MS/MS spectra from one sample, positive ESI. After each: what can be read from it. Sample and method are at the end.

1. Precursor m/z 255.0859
81.0698 16 <C6H9+ loss of C6H6O6>
123.0441 100 <C7H7O2+ loss of C5H8O4>
165.0544 18 <C9H9O3+ loss of C3H6O3>
167.0339 56 <C8H7O4+ loss of C4H8O2>
169.0495 60 <C8H9O4+ loss of C4H6O2>
191.0701 16 <C11H11O3+ loss of CH2O2 + H2O>
193.0496 80 <C10H9O4+ loss of C2H6O2>
195.0288 29 <C9H7O5+ loss of C3H8O>
209.0810 19 <C11H13O4+ loss of CH2O2>
210.1122 17
-> Likely formula C12H14O6 ([M+H]+, ion C12H15O6+). tR 1.7 min.
Structure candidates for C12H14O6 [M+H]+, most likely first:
CC(O)CC(=O)c1c(O)cc(O)cc1CC(=O)O (in silico) (11%)
not listed (89%)

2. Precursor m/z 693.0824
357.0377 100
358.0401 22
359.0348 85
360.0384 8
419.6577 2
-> Unassigned. tR 1.7 min.

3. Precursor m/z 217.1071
93.0699 33 <C7H9+ loss of C3H8O5>
107.0856 25 <C8H11+ loss of C2H6O5>
135.0805 78 <C9H11O+ loss of CH6O4>
139.0390 74 <C7H7O3+ loss of C3H10O2>
144.0808 36
153.0910 100 <C9H13O2+ loss of CH2O2 + H2O>
181.0860 40 <C10H13O3+ loss of 2 H2O>
185.0446 77
194.9435 24
217.1046 40 <C10H17O5+ precursor>
-> Likely formula C10H16O5 ([M+H]+, ion C10H17O5+). tR 1.8 min.

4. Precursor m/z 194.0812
81.0699 39 <C6H9+ loss of C4H3NO3>
95.0491 14 <C6H7O+ loss of C4H5NO2>
109.0648 41 <C7H9O+ loss of C3H3NO2>
113.9637 21
133.0648 15 <C9H9O+ loss of CH3NO2>
137.0598 100 <C8H9O2+ loss of C2H3NO>
150.0913 17 <C9H12NO+ loss of CO2>
151.0753 21 <C9H11O2+ loss of HNCO>
178.0862 65
179.0702 13
-> Composition C10H12NO3+; not identified further. tR 1.8 min.

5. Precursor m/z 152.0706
79.0542 15 <C6H7+ loss of C2H3NO2>
93.0699 6 <C7H9+ loss of CHNO2>
107.0491 15 <C7H7O+ loss of CH3NO>
107.0855 5
110.0600 100 <C6H8NO+ loss of C2H2O>
111.0440 3
111.0633 4
135.0440 6 <C8H7O2+ loss of NH3>
135.0805 4
152.0702 9 <C8H10NO2+ precursor>
-> Composition C8H10NO2+; not identified further. tR 1.9 min.

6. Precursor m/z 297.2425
71.0856 53 <C5H11+>
81.0699 81 <C6H9+>
95.0856 71 <C7H11+>
99.0805 56 <C6H11O+ loss of C12H22O2>
109.1012 47 <C8H13+ loss of C10H20O3>
205.0809 66
208.0968 88
237.1072 78
252.0690 70
279.2317 100 <C18H31O2+ loss of H2O>
-> Composition C18H33O3+; not identified further. tR 2.0 min.

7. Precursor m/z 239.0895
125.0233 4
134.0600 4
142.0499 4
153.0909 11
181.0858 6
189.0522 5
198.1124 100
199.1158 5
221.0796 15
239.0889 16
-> Unassigned. tR 2.0 min.

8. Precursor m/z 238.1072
95.0491 14 <C6H7O+ loss of C6H9NO3>
134.0600 21 <C8H8NO+ loss of C4H8O3>
135.0440 16 <C8H7O2+ loss of C4H9NO2>
152.0704 13 <C8H10NO2+ loss of C4H6O2>
153.0910 10 <C9H13O2+ loss of C3H3NO2>
161.0598 14 <C10H9O2+ loss of C2H7NO2>
198.1125 100
219.0651 15
221.0795 21
238.1067 29 <C12H16NO4+ precursor>
-> Composition C12H16NO4+; not identified further. tR 2.0 min.

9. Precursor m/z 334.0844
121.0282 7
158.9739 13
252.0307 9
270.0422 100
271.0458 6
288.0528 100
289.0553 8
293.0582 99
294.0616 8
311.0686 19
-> Unknown. tR 2.1 min.

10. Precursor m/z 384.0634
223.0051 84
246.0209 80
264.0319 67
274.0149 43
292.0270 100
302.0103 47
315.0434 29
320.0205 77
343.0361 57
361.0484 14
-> Unassigned. tR 2.1 min.

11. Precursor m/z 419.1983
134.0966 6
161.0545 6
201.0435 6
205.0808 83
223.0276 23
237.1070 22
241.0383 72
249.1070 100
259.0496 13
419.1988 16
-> No confident match or formula. tR 2.2 min.

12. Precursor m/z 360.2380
73.0285 5 <C3H5O2+>
76.0757 9 <C3H10NO+>
81.0699 8 <C6H9+>
84.0807 6 <C5H10N+>
116.1069 100 <C6H14NO+>
123.1167 26 <C9H15+>
142.1226 4 <C8H16NO+>
145.0494 6 <C6H9O4+>
216.1229 20 <C10H18NO4+ loss of C8H16O2>
360.2376 62 <C18H34NO6+ precursor>
-> Likely formula C18H33NO6 ([M+H]+, ion C18H34NO6+). tR 2.2 min.

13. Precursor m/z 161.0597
79.0542 6 <C6H7+ loss of C4H2O2>
86.0964 4
91.0542 7 <C7H7+ loss of C3H2O2>
105.0699 68 <C8H9+ loss of C2O2>
115.0543 8 <C9H7+ loss of CH2O2>
119.0491 11 <C8H7O+ loss of C2H2O>
120.0808 7
133.0648 58 <C9H9O+ loss of CO>
138.0341 5
161.0597 100 <C10H9O2+ precursor>
-> Composition C10H9O2+; not identified further. May be an in-source fragment. tR 2.2 min.

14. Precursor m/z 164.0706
79.0542 41 <C6H7+ loss of C3H3NO2>
91.0542 14 <C7H7+ loss of C2H3NO2>
95.0491 12 <C6H7O+ loss of C3H3NO>
105.0699 19 <C8H9+ loss of CHNO2>
117.0698 19
119.0855 16
123.0440 83 <C7H7O2+ loss of C2H3N>
135.0805 15
147.0442 14 <C9H7O2+ loss of NH3>
164.0701 100 <C9H10NO2+ precursor>
-> Composition C9H10NO2+; not identified further. tR 2.3 min.

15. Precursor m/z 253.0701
81.0698 13 <C6H9+ loss of C6H4O6>
95.0856 13
123.0438 14 <C7H7O2+ loss of C5H6O4>
189.0545 40 <C11H9O3+ loss of CH2O2 + H2O>
192.0653 39
193.0496 100 <C10H9O4+ loss of C2H4O2>
212.1276 17
217.0495 96 <C12H9O4+ loss of 2 H2O>
219.0628 18
235.0602 52 <C12H11O5+ loss of H2O>
-> Likely formula C12H12O6 ([M+H]+, ion C12H13O6+). tR 2.3 min.
Structure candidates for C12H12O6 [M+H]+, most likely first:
CC1(O)CC(=O)c2c(CC(=O)O)cc(O)cc2O1 (in silico) (12%)
not listed (88%)

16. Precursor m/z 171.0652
72.0444 25
89.0709 47
107.0855 26
111.0441 37 <C6H7O2+ loss of C2H4O2>
125.0597 100 <C7H9O2+ loss of CH2O2>
148.0184 20
148.9770 30
153.0547 30 <C8H9O3+ loss of H2O>
153.0909 22
171.0652 33 <C8H11O4+ precursor>
-> Likely formula C8H10O4 ([M+H]+, ion C8H11O4+). tR 2.3 min.
Structure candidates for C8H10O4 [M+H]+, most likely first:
Penicillic acid, C=C(C)C(=O)C(=CC(=O)O)OC (15%)
5-hydroxy-4-methoxy-5-prop-1-en-2-ylfuran-2-one, C=C(C)C1(O)OC(=O)C=C1OC (6%)
not listed (79%)

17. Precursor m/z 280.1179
81.0699 49 <C6H9+ loss of C8H9NO5>
95.0855 42 <C7H11+ loss of C7H7NO5>
105.0699 42 <C8H9+ loss of C6H9NO5>
133.0648 64 <C9H9O+ loss of C5H9NO4>
161.0596 100 <C10H9O2+ loss of C4H9NO3>
176.0705 44 <C10H10NO2+ loss of C4H8O3>
179.0702 93 <C10H11O3+ loss of C4H7NO2>
208.0968 58 <C11H14NO3+ loss of C3H4O2>
239.0000 57
257.0106 79
-> Composition C14H18NO5+; not identified further. tR 2.3 min.
Structure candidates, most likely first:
C=C1C(O)C2(C(=O)N1OC)C(=CCC)C=CC(=O)C2O as [M+H]+ (32%)
CCC=C1C=CC(=O)C(O)C12C(=O)N(OC)C1(C)OC21 as [M+H]+ (8%)
CC=CC1C=CC(=O)C(O)C12C(=O)N(OC)C(C)(O)C2O as [M+H-H2O]+ (4%)
not listed (56%)

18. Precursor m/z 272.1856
58.0654 88 <C3H8N+>
81.0699 7 <C6H9+ loss of C8H17NO4>
84.0807 6 <C5H10N+ loss of C9H16O4>
95.0855 2
115.0388 5 <C5H7O3+ loss of C9H19NO>
123.1167 25 <C9H15+ loss of C5H11NO4>
133.0495 2
140.1433 9 <C9H18N+ loss of C5H8O4>
230.0476 2
272.1855 100 <C14H26NO4+ precursor>
-> Likely formula C14H25NO4 ([M+H]+, ion C14H26NO4+). Likely class: Fatty Acyls. tR 2.3 min.
Structure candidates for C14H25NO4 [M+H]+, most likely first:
COC(=O)CCC(=O)OC1CC(C)(C)NC(C)(C)C1 (25%)
CC1(C)CC(OC(=O)CCCC(=O)O)CC(C)(C)N1 (23%)
CC(CC(=O)OC1CC(C)(C)NC(C)(C)C1)C(=O)O (4%)
not listed (48%)

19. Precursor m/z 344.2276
89.0597 100 <C4H9O2+ from *CCOCCO>
109.1014 4 <C8H13+>
125.0597 14 <C7H9O2+>
133.0859 66 <C6H13O3+ from *CCOCCOCCO>
139.0753 6 <C8H11O2+>
163.0751 4 <C10H11O2+ loss of C4H23NO6>
177.1120 17 <C8H17O4+ from *CCOCCOCCOCCO>
181.0857 9 <C10H13O3+ loss of C4H21NO5>
283.1755 3
327.2010 35 <C14H31O8+ loss of NH3>
-> [M+NH4]+ of C14H30O8: heptaethylene glycol, OCCOCCOCCOCCOCCOCCOCCO. Likely class: Organooxygen compounds. tR 2.4 min.
Structure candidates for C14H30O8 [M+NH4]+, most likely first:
heptaethylene glycol, OCCOCCOCCOCCOCCOCCOCCO (94%)
not listed (6%)

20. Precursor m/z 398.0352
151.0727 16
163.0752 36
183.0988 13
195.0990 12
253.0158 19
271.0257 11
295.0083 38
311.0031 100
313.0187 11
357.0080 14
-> No confident match or formula. tR 2.4 min.

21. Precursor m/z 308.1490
82.0651 12 <C5H8N+>
125.0597 8 <C7H9O2+ loss of C9H13NO3>
128.0705 100 <C6H10NO2+ loss of C10H12O3>
129.0742 3
139.0753 3
163.0753 2
181.0858 5 <C10H13O3+ loss of C6H9NO2>
286.0865 4
308.1492 12 <C16H22NO5+ precursor>
-> Likely formula C16H21NO5 ([M+H]+, ion C16H22NO5+). tR 2.4 min.

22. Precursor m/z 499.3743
81.0698 4 <C6H9+>
84.0807 9 <C5H10N+>
102.0913 69 <C5H12NO+>
116.1069 100 <C6H14NO+>
123.1168 16 <C9H15+>
128.1070 5 <C7H14NO+>
142.1226 6 <C8H16NO+>
184.1695 8 <C11H22NO+>
302.1960 7 <C15H28NO5+ loss of C12H23NO>
499.3737 44 <C27H51N2O6+ precursor>
-> Likely formula C27H50N2O6 ([M+H]+, ion C27H51N2O6+). tR 2.4 min.

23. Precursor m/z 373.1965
84.0808 10 <C5H10N+>
89.0597 13 <C4H9O2+>
103.0389 7 <C4H7O3+>
133.0859 9 <C6H13O3+>
246.1336 12 <C11H20NO5+ loss of C6H9NO2>
327.1913 100 <C16H27N2O5+ loss of CH2O2>
328.1947 11
345.2019 9 <C16H29N2O6+ loss of CO>
355.1862 30 <C17H27N2O6+ loss of H2O>
373.1967 23 <C17H29N2O7+ precursor>
-> Likely formula C17H28N2O7 ([M+H]+, ion C17H29N2O7+). tR 2.4 min.

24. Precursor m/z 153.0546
79.0543 25 <C6H7+ loss of C2H2O3>
93.0335 24 <C6H5O+ loss of C2H4O2>
97.0648 26 <C6H9O+ loss of C2O2>
107.0491 19 <C7H7O+ loss of CH2O2>
107.0855 19
110.0601 53
111.0441 48 <C6H7O2+ loss of C2H2O>
125.0597 69 <C7H9O2+ loss of CO>
135.0441 28 <C8H7O2+ loss of H2O>
153.0546 100 <C8H9O3+ precursor>
-> Composition C8H9O3+; not identified further. tR 2.5 min.

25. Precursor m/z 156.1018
58.0654 43
67.0543 26 <C5H7+ loss of C3H7NO2>
81.0699 44 <C6H9+ loss of C2H5NO2>
86.0964 77
95.0491 31 <C6H7O+ loss of C2H7NO>
97.0648 24 <C6H9O+ loss of C2H5NO>
109.0648 35 <C7H9O+ loss of CH5NO>
128.1069 100
137.0597 47
156.1017 81 <C8H14NO2+ precursor>
-> Composition C8H14NO2+; not identified further. tR 2.5 min.

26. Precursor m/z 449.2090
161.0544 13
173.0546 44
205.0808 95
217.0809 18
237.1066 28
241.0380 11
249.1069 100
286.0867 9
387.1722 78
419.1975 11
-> No confident match or formula. tR 2.5 min.

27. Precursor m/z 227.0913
86.0964 12
125.0597 23 <C7H9O2+ loss of C4H6O3>
151.0750 11 <C9H11O2+ loss of C2H4O3>
153.0545 52 <C8H9O3+ loss of C3H6O2>
165.0883 12
167.0702 26 <C9H11O3+ loss of C2H4O2>
183.0652 100 <C9H11O4+ loss of C2H4O>
195.0652 32 <C10H11O4+ loss of CH4O>
209.1166 10
227.0915 57 <C11H15O5+ precursor>
-> Level 4: C11H15O5+. tR 2.5 min.

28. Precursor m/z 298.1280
71.0855 14 <C5H11+>
81.0699 15 <C6H9+>
95.0855 14 <C7H11+>
148.0393 23 <C8H6NO2+ loss of C6H14O4>
176.0705 36 <C10H10NO2+ loss of C4H10O4>
181.0858 17 <C10H13O3+ loss of C4H7NO3>
192.0656 15 <C10H10NO3+ loss of C4H10O3>
208.0968 100 <C11H14NO3+ loss of C3H6O3>
216.1230 17 <C10H18NO4+ loss of C4H2O2>
279.2316 14
-> Tentative composition C14H20NO6+. tR 2.5 min.

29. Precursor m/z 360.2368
81.0699 5 <C6H9+>
102.0913 17 <C5H12NO+>
106.0862 7 <C4H12NO2+>
123.1168 18 <C9H15+>
146.1175 55 <C7H16NO2+>
159.0650 8 <C7H11O4+>
181.0858 7 <C10H13O3+ loss of C8H21NO3>
220.1178 14 <C9H18NO5+ loss of C9H16O>
260.1491 29 <C12H22NO5+ loss of C6H12O>
360.2377 100 <C18H34NO6+ precursor>
-> Likely formula C18H33NO6 ([M+H]+, ion C18H34NO6+). Likely class: Fatty Acyls. tR 2.6 min.
Structure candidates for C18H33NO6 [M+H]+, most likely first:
COC(=O)CCC(=O)OCCOCCN1C(C)(C)CC(O)CC1(C)C (in silico) (13%)
COC(=O)CCC(=O)OC1CC(C)(C)N(OCC(C)(C)O)C(C)(C)C1 (7%)
not listed (80%)

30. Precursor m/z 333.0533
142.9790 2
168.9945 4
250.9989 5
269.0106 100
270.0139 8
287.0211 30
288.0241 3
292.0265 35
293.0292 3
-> No confident match or formula. tR 2.6 min.

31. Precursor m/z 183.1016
81.0699 5 <C6H9+ loss of C4H6O3>
93.0699 18 <C7H9+ loss of C3H6O3>
95.0855 7 <C7H11+ loss of C3H4O3>
97.0648 19 <C6H9O+ loss of C4H6O2>
119.0856 6 <C9H11+ loss of CH2O2 + H2O>
123.0441 13 <C7H7O2+ loss of C3H8O>
123.0804 19 <C8H11O+ loss of C2H4O2>
125.0597 32 <C7H9O2+ loss of C3H6O>
137.0961 6 <C9H13O+ loss of CH2O2>
183.1016 100 <C10H15O3+ precursor>
-> Composition C10H15O3+; not identified further. tR 2.6 min.

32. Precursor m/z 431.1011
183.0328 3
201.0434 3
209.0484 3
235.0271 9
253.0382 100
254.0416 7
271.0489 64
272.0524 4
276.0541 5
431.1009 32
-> Not annotated. tR 2.6 min.

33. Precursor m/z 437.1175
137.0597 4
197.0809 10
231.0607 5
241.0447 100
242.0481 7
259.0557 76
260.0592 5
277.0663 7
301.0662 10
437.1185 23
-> No confident match or formula. tR 2.6 min.

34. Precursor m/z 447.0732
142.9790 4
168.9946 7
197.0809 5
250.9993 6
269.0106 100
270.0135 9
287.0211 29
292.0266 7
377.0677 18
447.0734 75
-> Unknown. tR 2.6 min.

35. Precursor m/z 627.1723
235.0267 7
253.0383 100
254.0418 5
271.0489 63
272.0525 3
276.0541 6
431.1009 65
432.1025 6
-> Unknown. tR 2.6 min.

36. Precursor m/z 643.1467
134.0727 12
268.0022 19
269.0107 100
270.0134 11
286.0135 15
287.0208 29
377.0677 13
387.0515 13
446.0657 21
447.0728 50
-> Unassigned. tR 2.7 min.

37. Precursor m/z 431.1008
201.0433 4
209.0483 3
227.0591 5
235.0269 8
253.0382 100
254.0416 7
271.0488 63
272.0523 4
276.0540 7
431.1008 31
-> Not annotated. tR 2.8 min.

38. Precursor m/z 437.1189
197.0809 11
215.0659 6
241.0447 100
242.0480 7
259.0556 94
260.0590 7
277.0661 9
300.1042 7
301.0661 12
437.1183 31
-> No annotation. tR 2.8 min.

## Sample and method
Source: Alternaria
MS platform: Q Exactive
Run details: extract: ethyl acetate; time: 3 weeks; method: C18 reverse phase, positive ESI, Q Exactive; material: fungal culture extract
Dataset: Chemical and Genetic Fungal Diversity
Tags: LCMS, ALTERNARIA
Repository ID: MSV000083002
